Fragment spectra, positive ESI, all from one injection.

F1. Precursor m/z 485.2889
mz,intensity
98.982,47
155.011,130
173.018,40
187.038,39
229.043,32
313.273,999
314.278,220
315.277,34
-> LPG 16:0, C22H45O9P, [M+H]+ (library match). Observed at 402 s.
Fragment ions: 313.273: C19H37O3+

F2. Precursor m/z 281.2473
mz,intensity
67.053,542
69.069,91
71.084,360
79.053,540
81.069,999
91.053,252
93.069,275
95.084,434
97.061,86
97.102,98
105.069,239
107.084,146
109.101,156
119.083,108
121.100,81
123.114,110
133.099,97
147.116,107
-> Composition C18H33O2+; not identified further. Observed at 440 s.
Fragment ions: 147.116: C11H15+; 133.099: C10H13+; 123.114: C9H15+; 121.100: C9H13+; 109.101: C8H13+; 107.084: C8H11+; 105.069: C8H9+; 95.084: C7H11+; 93.069: C7H9+; 91.053: C7H7+; 81.069: C6H9+; 79.053: C6H7+; 71.084: C5H11+; 69.069: C5H9+; 67.053: C5H7+

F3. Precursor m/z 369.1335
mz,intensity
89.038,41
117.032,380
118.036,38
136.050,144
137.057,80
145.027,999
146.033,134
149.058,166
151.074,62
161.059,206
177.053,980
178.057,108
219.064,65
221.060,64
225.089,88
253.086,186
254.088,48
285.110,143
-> curcumin, C21H20O6, [M+H]+, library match (level 2). SMILES COc1cc(C=CC(=O)CC(=O)C=Cc2ccc(O)c(OC)c2)ccc1O The spectrum does not separate it from COc1ccc(C=CC(=O)CC(=O)C=Cc2cccc(O)c2OC)cc1O. Observed at 338 s.
Fragment ions: 285.110: C17H17O4+; 225.089: C15H13O2+; 219.064: C12H11O4+; 177.053: C10H9O3+; 161.059: C10H9O2+; 151.074: C9H11O2+; 149.058: C9H9O2+; 145.027: C9H5O2+; 137.057: C8H9O2+; 136.050: C8H8O2+•; 117.032: C8H5O+; 89.038: C7H5+

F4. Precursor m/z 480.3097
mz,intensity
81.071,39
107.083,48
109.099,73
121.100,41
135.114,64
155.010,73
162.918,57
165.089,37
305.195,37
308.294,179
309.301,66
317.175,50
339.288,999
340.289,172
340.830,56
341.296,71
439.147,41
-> [M+H]+ of LPE 18:1, C23H46NO7P (rule-based lipid annotation). Double-bond position and branching are not determined. Observed at 396 s.
Fragment ions: 339.288: C21H39O3+; 308.294: C20H38NO+; 155.010: C3H8O5P+; 121.100: C9H13+; 109.099: C8H13+

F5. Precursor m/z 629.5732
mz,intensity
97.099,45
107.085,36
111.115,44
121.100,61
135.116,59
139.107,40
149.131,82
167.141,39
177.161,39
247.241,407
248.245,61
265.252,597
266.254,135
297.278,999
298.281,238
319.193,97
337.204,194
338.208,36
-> Composition C38H77O6+; not identified further. Observed at 488 s.
Fragment ions: 297.278: C19H37O2+; 265.252: C18H33O+; 247.241: C18H31+; 149.131: C11H17+; 135.116: C10H15+; 121.100: C9H13+; 111.115: C8H15+; 97.099: C7H13+

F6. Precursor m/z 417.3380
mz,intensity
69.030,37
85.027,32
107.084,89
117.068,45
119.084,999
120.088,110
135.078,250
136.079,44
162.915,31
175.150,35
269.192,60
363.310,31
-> Composition C27H45O3+; not identified further. Observed at 347 s.
Fragment ions: 135.078: C9H11O+; 119.084: C9H11+; 117.068: C9H9+; 107.084: C8H11+
Candidates for C27H44O3 [M+H]+, with the chance of each: Secalciferol, C=C1CCC(O)CC1=CC=C1CCCC2(C)C1CCC2C(C)CCC(O)C(C)(C)O 0.36; Tigogenin, CC1CCC2(OC1)OC1CC3C4CCC5CC(O)CCC5(C)C4CCC3(C)C1C2C 0.15; CC1=C(CCC(C)CO)OC2CC3C4CCC5CC(O)CCC5(C)C4CCC3(C)C12 0.15; CC1COC(C2OC3CC4C5CCC6CC(O)CCC6(C)C5CCC4(C)C3C2C)C1 0.05; other 0.29

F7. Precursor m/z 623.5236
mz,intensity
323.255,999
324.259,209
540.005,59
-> Composition C36H72NaO6+; not identified further. Observed at 432 s.

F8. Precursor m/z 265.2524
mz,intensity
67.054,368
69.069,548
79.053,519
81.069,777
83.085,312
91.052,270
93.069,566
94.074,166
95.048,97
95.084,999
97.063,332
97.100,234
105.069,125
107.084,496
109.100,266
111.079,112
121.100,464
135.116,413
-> Composition C18H33O+; not identified further. Likely class: Fatty Acyls. Observed at 428 s.
Fragment ions: 135.116: C10H15+; 121.100: C9H13+; 111.079: C7H11O+; 109.100: C8H13+; 107.084: C8H11+; 105.069: C8H9+; 97.100: C7H13+; 97.063: C6H9O+; 95.084: C7H11+; 95.048: C6H7O+; 93.069: C7H9+; 83.085: C6H11+; 81.069: C6H9+; 79.053: C6H7+; 69.069: C5H9+; 67.054: C5H7+

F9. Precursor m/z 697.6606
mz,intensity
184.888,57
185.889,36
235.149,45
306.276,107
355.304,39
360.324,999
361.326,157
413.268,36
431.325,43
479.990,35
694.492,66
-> Composition C44H86N2NaO2+; not identified further. This ion alone may not settle the call. Observed at 555 s.
Fragment ions: 360.324: C24H42NO+

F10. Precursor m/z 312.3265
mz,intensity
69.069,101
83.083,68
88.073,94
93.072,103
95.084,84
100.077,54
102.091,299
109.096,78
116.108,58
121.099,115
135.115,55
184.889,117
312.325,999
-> C20H42NO+; most likely C20H41NO as [M+H]+. No structure assigned. Observed at 549 s.
Fragment ions: 312.325: C20H42NO+ precursor; 135.115: C10H15+; 121.099: C9H13+; 102.091: C5H12NO+; 95.084: C7H11+; 69.069: C5H9+
Candidates for C20H41NO [M+H]+, with the chance of each: Icosanamide, CCCCCCCCCCCCCCCCCCCC(N)=O 0.22; other 0.78

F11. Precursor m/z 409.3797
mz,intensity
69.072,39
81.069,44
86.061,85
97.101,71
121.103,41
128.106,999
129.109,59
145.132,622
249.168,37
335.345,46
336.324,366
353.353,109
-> C25H49N2O2+; most likely C25H48N2O2 as [M+H]+. No structure assigned. Observed at 472 s.
Fragment ions: 336.324: C22H42NO+; 145.132: C7H17N2O+; 128.106: C7H14NO+; 97.101: C7H13+; 81.069: C6H9+

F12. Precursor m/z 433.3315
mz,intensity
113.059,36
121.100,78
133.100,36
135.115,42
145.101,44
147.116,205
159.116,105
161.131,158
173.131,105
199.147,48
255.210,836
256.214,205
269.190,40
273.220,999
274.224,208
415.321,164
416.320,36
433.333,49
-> Composition C27H45O4+; not identified further. Observed at 418 s.
Fragment ions: 273.220: C19H29O+; 255.210: C19H27+; 199.147: C15H19+; 173.131: C13H17+; 161.131: C12H17+; 159.116: C12H15+; 147.116: C11H15+; 145.101: C11H13+; 135.115: C10H15+; 121.100: C9H13+

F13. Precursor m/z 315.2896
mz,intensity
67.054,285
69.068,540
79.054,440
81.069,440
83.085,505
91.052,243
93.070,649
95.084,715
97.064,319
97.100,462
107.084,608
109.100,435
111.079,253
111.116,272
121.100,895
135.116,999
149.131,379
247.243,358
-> C19H39O3+; most likely C19H38O3 as [M+H]+. No structure assigned. Observed at 487 s.
Fragment ions: 149.131: C11H17+; 135.116: C10H15+; 121.100: C9H13+; 111.116: C8H15+; 111.079: C7H11O+; 109.100: C8H13+; 107.084: C8H11+; 97.100: C7H13+; 97.064: C6H9O+; 95.084: C7H11+; 93.070: C7H9+; 83.085: C6H11+; 81.069: C6H9+; 79.054: C6H7+; 67.054: C5H7+

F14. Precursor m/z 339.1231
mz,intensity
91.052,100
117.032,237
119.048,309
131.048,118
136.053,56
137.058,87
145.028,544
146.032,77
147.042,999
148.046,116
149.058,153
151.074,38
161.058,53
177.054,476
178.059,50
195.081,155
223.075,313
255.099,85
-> [M+H]+ of Demethoxycurcumin (C20H18O5); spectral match. COc1cc(C=CC(=O)CC(=O)C=Cc2ccc(O)cc2)ccc1O Stereochemistry is not determined. Observed at 333 s.
Fragment ions: 255.099: C16H15O3+; 223.075: C15H11O2+; 177.054: C10H9O3+ feruloyl acylium; 161.058: C10H9O2+ (piece *CC(=O)C=Cc1ccc(O)cc1); 151.074: C9H11O2+; 149.058: C9H9O2+; 147.042: C9H7O2+ coumaroyl acylium; 145.028: C9H5O2+; 137.058: C8H9O2+; 131.048: C9H7O+; 119.048: C8H7O+ (piece *C=Cc1ccc(O)cc1); 117.032: C8H5O+

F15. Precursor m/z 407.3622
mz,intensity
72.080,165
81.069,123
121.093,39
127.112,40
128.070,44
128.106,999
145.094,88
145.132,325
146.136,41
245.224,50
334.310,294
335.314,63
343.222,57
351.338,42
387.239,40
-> C25H47N2O2+; most likely C25H46N2O2 as [M+H]+. No structure assigned. Observed at 445 s.
Fragment ions: 245.224: C18H29+; 145.132: C7H17N2O+; 128.106: C7H14NO+; 128.070: C6H10NO2+; 81.069: C6H9+; 72.080: C4H10N+
Candidates for C25H46N2O2 [M+H]+, with the chance of each: CCCCCC=CCC=CCCCCCCCC(=O)NCCCCNC(=O)CC (in silico) 0.15; other 0.85

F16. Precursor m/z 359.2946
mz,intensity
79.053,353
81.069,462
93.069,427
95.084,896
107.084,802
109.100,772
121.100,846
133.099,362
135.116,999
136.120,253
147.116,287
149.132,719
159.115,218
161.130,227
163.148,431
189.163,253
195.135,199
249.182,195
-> Composition C24H39O2+; not identified further. Observed at 417 s.
Fragment ions: 249.182: C16H25O2+; 195.135: C12H19O2+; 189.163: C14H21+; 161.130: C12H17+; 159.115: C12H15+; 149.132: C11H17+; 147.116: C11H15+; 135.116: C10H15+; 133.099: C10H13+; 121.100: C9H13+; 109.100: C8H13+; 107.084: C8H11+; 95.084: C7H11+; 93.069: C7H9+; 81.069: C6H9+; 79.053: C6H7+

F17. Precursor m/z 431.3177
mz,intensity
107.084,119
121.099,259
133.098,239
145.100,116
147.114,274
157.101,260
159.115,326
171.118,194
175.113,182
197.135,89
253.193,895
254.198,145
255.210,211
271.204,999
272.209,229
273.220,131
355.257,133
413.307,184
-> C27H43O4+; most likely C27H42O4 as [M+H]+. No structure assigned. Observed at 382 s.
Fragment ions: 355.257: C24H35O2+; 273.220: C19H29O+; 271.204: C19H27O+; 255.210: C19H27+; 253.193: C19H25+; 159.115: C12H15+; 147.114: C11H15+; 145.100: C11H13+; 121.099: C9H13+; 107.084: C8H11+

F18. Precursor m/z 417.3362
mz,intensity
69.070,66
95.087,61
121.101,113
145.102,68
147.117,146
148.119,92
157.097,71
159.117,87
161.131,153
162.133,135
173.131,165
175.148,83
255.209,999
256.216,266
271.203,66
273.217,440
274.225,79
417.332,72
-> Tentative: Tigogenin (C27H44O3, [M+H]+), CC1CCC2(OC1)OC1CC3C4CCC5CC(O)CCC5(C)C4CCC3(C)C1C2C, or a close isomer. Observed at 508 s.
Fragment ions: 417.332: C27H45O3+ precursor; 273.217: C19H29O+; 255.209: C19H27+; 173.131: C13H17+; 161.131: C12H17+; 159.117: C12H15+; 121.101: C9H13+; 69.070: C5H9+

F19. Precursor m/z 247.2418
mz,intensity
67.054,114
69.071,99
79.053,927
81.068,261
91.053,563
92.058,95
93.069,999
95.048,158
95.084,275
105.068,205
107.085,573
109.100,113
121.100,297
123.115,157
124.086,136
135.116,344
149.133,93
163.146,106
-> Composition C18H31+; not identified further. Observed at 429 s.
Fragment ions: 163.146: C12H19+; 135.116: C10H15+; 123.115: C9H15+; 121.100: C9H13+; 109.100: C8H13+; 107.085: C8H11+; 105.068: C8H9+; 95.084: C7H11+; 93.069: C7H9+; 91.053: C7H7+; 81.068: C6H9+; 79.053: C6H7+; 67.054: C5H7+
Candidates for C18H32O [M+H-H2O]+, with the chance of each: octadeca-7,9,12-trien-6-ol, CCCCCC=CCC=CC=CC(O)CCCCC 0.09; octadeca-9,12,15-trien-8-ol, CCC=CCC=CCC=CC(O)CCCCCCC 0.04; CCCCCCCCC=CCC=CC=CC(O)CC (in silico) 0.03; other 0.84

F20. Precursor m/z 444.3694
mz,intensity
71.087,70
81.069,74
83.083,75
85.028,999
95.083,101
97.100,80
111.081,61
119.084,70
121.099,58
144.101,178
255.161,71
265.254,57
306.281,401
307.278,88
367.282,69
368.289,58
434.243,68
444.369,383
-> CAR 18:0;O, C25H49NO5, [M+H]+; acylcarnitine by its class-specific fragments. The places of the oxygens and of any double bond are not determined. Observed at 357 s.
Fragment ions: 444.369: C25H50NO5+ precursor; 367.282: C22H39O4+; 144.101: C7H14NO2+; 121.099: C9H13+; 119.084: C9H11+; 97.100: C7H13+; 85.028: C4H5O2+; 81.069: C6H9+

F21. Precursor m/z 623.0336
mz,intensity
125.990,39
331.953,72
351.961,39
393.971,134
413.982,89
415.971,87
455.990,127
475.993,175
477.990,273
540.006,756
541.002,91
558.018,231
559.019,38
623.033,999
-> Unknown. Observed at 355 s.

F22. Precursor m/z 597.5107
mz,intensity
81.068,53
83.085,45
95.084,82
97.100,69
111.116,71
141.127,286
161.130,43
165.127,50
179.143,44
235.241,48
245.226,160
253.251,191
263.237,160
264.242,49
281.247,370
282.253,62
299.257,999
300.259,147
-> Composition C36H69O6+; not identified further. Observed at 443 s.
Fragment ions: 299.257: C18H35O3+; 263.237: C18H31O+; 253.251: C17H33O+; 245.226: C18H29+; 235.241: C17H31+; 165.127: C11H17O+; 161.130: C12H17+; 141.127: C9H17O+; 111.116: C8H15+; 97.100: C7H13+; 95.084: C7H11+; 83.085: C6H11+; 81.068: C6H9+

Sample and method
Sample origin: Homo sapiens
MS platform: maXis
Preparation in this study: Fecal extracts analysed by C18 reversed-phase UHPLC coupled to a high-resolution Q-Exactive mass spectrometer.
Clinical group: ulcerative colitis
Material: feces
Study: IBD Severity Part 2 Human Samples
Tags: Human, IBD, Fecal, Serum
